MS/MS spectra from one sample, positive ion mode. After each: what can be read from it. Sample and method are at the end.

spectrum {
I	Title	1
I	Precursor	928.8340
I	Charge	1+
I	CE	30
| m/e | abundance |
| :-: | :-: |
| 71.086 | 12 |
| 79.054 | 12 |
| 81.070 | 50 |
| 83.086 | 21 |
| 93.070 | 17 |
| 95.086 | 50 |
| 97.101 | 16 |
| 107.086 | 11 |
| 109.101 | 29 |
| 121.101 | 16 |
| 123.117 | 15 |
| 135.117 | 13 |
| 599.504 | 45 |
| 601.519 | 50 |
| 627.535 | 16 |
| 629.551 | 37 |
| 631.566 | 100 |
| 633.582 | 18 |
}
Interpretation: Level 3: TG 56:4 | C59H106O6 | [M+NH4]+. Observed at 10.9 min.

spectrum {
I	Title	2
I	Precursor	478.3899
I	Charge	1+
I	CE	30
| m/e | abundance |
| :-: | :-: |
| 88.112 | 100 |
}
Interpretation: The ion is C29H52NO4+. Class: Steroids and steroid derivatives. (p = 0.93). Observed at 10.9 min.

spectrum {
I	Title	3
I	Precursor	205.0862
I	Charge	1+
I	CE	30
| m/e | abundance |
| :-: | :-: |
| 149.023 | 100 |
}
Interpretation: The ion is C12H13O3+. (p = 0.97). Observed at 10.9 min.

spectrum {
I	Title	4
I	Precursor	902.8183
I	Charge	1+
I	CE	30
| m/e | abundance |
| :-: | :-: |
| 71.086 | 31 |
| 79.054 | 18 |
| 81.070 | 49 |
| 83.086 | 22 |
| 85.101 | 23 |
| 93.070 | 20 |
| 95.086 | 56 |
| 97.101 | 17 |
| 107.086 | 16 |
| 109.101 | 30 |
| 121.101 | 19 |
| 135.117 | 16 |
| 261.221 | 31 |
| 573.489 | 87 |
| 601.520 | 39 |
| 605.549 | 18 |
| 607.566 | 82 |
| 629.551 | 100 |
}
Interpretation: [M+NH4]+ of TG 54:3, C57H104O6 (rule-based lipid annotation). Observed at 10.9 min.

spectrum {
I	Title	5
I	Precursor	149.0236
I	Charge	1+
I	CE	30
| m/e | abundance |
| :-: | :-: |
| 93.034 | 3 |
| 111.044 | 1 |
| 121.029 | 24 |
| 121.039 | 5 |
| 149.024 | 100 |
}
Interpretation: The ion is C8H5O3+. (p = 1.00). Observed at 10.9 min.

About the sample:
Species: Arabidopsis thaliana
Mass spectrometer: Thermo Q Exactive HF hybrid Orbitrap
Material: plant tissue
Method: lipidomics, CSH C18, positive mode
Dataset: Arabidopsis Nit1 knockout metabolomics
